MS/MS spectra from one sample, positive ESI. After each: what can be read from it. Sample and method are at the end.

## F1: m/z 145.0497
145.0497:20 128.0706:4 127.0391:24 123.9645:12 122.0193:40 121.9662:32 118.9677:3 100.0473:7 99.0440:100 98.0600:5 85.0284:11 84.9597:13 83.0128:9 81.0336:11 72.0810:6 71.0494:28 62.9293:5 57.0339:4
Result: The ion is C6H9O4+. RT = 23 s

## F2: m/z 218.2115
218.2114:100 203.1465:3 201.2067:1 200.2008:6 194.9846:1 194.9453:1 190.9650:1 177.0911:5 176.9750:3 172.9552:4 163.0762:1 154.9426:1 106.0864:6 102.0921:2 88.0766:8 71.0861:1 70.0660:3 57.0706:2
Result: Ion C12H28NO2+, likely [M+H]+ of C12H27NO2; structure open. RT = 128 s.
Chance of each structure: 36% 2-[2-hydroxyethyl(octyl)amino]ethanol, CCCCCCCCN(CCO)CCO as [M+H]+; 28% Dodecanoic acid, CCCCCCCCCCCC(=O)O as [M+NH4]+; 36% none of these

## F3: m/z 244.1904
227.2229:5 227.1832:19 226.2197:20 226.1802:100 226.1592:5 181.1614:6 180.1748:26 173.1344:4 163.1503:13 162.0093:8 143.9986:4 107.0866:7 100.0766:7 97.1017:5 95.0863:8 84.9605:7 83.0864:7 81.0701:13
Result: Ion C13H26NO3+, likely [M+H]+ of C13H25NO3; structure open. Class: Fatty Acyls. RT = 154 s.
Chance of each structure for C13H25NO3 [M+H]+: 21% 13-amino-13-oxotridecanoic acid, NC(=O)CCCCCCCCCCCC(=O)O (in silico); 79% none of these

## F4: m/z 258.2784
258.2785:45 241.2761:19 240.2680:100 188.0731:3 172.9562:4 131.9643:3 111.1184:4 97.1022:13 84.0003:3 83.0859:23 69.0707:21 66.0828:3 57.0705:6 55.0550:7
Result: Ion C16H36NO+, likely [M+H]+ of C16H35NO; structure open. RT = 160 s.
Chance of each structure for C16H35NO [M+H]+: 22% 1-aminohexadecan-2-ol, CCCCCCCCCCCCCCC(O)CN; 3% CCCCCCCCCCCCC(O)CCCN (in silico); 75% none of these

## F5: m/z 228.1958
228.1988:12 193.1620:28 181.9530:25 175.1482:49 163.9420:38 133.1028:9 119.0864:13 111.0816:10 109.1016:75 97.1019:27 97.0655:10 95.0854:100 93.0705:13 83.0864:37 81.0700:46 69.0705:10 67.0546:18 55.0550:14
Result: The ion is C13H26NO2+. RT = 164 s

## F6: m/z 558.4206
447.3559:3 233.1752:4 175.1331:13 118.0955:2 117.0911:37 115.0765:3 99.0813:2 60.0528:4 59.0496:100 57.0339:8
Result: C27H56O10, seen as [M+NH4]+; assigned to PPG (9), CC(O)COC(C)COC(C)COC(C)COC(C)COC(C)COC(C)COC(C)COC(C)CO. RT = 168 s.
Chance of each structure for C27H56O10 [M+NH4]+: 97% PPG (9), CC(O)COC(C)COC(C)COC(C)COC(C)COC(C)COC(C)COC(C)COC(C)CO; 3% none of these

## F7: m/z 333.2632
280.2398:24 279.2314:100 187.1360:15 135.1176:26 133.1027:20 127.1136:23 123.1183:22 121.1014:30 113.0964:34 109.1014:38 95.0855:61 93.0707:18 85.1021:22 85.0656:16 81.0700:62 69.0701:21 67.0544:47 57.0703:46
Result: Ion C18H37O5+, likely [M+H]+ of C18H36O5; structure open. Class: Fatty Acyls. RT = 172 s.
Chance of each structure for C18H36O5 [M+H]+: 5% CCCCCC(O)C(O)CC(O)CCCCCCCCC(=O)O (in silico); 4% 9,10,13-trihydroxystearic acid, CCCCCC(O)CCC(O)C(O)CCCCCCCC(=O)O; 3% 9,12,13-trihydroxyoctadecanoic acid, CCCCCC(O)C(O)CCC(O)CCCCCCCC(=O)O (in silico); 88% none of these

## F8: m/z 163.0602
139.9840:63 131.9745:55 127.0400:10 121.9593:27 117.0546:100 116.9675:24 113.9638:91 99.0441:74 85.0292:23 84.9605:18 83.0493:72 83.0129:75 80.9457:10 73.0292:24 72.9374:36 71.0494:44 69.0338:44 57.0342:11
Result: The ion is C6H11O5+. RT = 184 s

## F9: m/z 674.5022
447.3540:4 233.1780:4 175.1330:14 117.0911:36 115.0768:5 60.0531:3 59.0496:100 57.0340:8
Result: C33H68O12, seen as [M+NH4]+; assigned to PPG (11), CC(O)COC(C)COC(C)COC(C)COC(C)COC(C)COC(C)COC(C)COC(C)COC(C)COC(C)CO. Class: Organooxygen compounds. RT = 188 s.
Chance of each structure for C33H68O12 [M+NH4]+: 94% PPG (11), CC(O)COC(C)COC(C)COC(C)COC(C)COC(C)COC(C)COC(C)COC(C)COC(C)COC(C)CO; 6% none of these

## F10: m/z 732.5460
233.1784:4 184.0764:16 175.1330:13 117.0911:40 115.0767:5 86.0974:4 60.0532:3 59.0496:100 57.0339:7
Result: C36H74O13, seen as [M+NH4]+; assigned to PPG (12), CC(O)COC(C)COC(C)COC(C)COC(C)COC(C)COC(C)COC(C)COC(C)COC(C)COC(C)COC(C)CO. RT = 200 s.
Chance of each structure for C36H74O13 [M+NH4]+: 94% PPG (12), CC(O)COC(C)COC(C)COC(C)COC(C)COC(C)COC(C)COC(C)COC(C)COC(C)COC(C)COC(C)CO; 6% none of these

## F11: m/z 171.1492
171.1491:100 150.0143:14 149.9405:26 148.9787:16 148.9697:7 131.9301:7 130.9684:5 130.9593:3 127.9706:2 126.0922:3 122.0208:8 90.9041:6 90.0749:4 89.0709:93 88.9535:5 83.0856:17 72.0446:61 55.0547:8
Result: Ion C9H19N2O+, likely [M+H]+ of C9H18N2O; structure open. RT = 218 s

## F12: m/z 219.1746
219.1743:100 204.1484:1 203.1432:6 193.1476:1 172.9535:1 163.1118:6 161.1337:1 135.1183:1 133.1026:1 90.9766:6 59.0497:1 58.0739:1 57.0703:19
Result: Ion C15H23O+, likely [M+H]+ of C15H22O; structure open. RT = 242 s.
Chance of each structure: 35% 3,5-Di-tert-butylbenzaldehyde, CC(C)(C)c1cc(C=O)cc(C(C)(C)C)c1 as [M+H]+; 8% 3,5-Di-tert-butyl-4-hydroxybenzyl alcohol, CC(C)(C)c1cc(CO)cc(C(C)(C)C)c1O as [M+H-H2O]+; 57% none of these

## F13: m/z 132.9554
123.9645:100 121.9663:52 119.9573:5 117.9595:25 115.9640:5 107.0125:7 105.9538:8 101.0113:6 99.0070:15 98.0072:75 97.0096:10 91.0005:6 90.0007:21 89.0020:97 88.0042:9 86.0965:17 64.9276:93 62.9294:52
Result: No annotation. RT = 252 s

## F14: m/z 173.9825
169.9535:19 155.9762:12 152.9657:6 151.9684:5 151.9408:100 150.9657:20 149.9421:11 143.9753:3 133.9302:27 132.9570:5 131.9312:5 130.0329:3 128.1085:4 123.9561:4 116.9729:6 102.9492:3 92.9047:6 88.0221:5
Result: Not annotated. RT = 269 s

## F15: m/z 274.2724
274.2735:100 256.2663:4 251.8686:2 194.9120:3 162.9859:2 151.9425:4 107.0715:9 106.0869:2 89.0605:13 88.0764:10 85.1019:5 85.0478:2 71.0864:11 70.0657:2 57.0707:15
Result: The ion is C16H36NO2+. RT = 273 s.
Chance of each structure for C16H32O2 [M+NH4]+: 22% Palmitic acid, CCCCCCCCCCCCCCCC(=O)O; 78% none of these

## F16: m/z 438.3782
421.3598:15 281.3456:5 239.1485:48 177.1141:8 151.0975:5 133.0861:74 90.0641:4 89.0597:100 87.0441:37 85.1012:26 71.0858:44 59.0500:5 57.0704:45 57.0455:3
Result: Ion C23H52NO6+, likely [M+NH4]+ of C23H48O6; structure open. RT = 277 s.
Chance of each structure for C23H48O6 [M+NH4]+: 30% 2-[2-[2-[2-(2-tridecoxyethoxy)ethoxy]ethoxy]ethoxy]ethanol, CCCCCCCCCCCCCOCCOCCOCCOCCOCCO; 70% none of these

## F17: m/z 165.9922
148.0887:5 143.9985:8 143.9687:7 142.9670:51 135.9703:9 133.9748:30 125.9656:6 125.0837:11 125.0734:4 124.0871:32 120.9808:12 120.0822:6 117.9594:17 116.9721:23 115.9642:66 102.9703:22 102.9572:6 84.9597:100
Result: Unknown. RT = 296 s

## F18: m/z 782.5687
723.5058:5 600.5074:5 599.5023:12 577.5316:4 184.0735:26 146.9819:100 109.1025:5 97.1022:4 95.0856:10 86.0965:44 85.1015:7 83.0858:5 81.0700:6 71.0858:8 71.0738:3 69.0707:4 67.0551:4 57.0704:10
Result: Lipid PC 34:1 (C42H82NO8P, [M+Na]+); chains and positions are not fixed. RT = 335 s

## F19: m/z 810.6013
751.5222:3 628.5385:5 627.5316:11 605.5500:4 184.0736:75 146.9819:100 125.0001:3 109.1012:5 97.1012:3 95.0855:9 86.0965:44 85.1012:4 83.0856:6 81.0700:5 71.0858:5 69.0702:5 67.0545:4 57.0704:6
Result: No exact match. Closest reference: PC 34:1 ([M+Na]+ 782.5670), shifted by +28.0313 (+C2H4). That gives C44H86NO8P ([M+Na]+). Treat the relationship as a lead only. RT = 336 s

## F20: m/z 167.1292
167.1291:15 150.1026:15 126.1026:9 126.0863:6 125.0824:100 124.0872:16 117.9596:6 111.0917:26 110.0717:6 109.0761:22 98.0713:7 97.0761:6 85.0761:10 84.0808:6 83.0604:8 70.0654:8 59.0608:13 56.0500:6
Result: The ion is C8H15N4+. RT = 366 s

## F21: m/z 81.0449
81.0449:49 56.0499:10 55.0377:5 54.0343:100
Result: Ion C4H5N2+, likely [M+H]+ of C4H4N2; structure open. RT = 397 s.
Chance of each structure for C4H4N2 [M+H]+: 22% Pyrazine, c1cnccn1; 22% Pyrimidine, c1cncnc1; 7% Pyridazine, c1ccnnc1; 49% none of these

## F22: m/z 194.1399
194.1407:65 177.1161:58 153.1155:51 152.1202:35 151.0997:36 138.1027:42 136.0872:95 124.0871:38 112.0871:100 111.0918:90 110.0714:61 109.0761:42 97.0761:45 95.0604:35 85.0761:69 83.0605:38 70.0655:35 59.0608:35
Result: The ion is C9H16N5+. RT = 429 s

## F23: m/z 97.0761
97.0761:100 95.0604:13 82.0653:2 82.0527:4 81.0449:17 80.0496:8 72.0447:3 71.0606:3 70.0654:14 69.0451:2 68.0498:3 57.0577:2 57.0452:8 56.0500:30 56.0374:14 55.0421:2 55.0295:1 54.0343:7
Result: The ion is C5H9N2+. RT = 446 s

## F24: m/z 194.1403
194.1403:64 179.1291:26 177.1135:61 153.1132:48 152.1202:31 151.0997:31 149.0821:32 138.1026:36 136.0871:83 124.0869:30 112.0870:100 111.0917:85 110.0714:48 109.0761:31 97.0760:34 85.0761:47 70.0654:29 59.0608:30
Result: The ion is C9H16N5+. RT = 457 s

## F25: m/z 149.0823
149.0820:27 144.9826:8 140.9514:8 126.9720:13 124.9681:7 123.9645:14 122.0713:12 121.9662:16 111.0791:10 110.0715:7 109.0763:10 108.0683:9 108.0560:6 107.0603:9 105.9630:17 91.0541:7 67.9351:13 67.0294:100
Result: Ion C7H9N4+, likely [M+H]+ of C7H8N4; structure open. RT = 466 s.
Chance of each structure for C7H8N4 [M+H]+: 7% 3,4-dimethylpyrazolo[5,1-c][1,2,4]triazine, Cc1nnc2ccnn2c1C; 6% (4,6-Dimethylpyrimidin-2-yl)cyanamide, Cc1cc(C)nc(NC#N)n1; 6% 7,8-dimethylpyrazolo[1,5-b][1,2,4]triazine, Cc1nn2nccnc2c1C; 81% none of these

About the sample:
MS platform: Q-Exactive
This injection: method: C18 reversed-phase, positive mode, Q-Exactive; run type: blank
Title: Mouse Blood Metabolites
MassIVE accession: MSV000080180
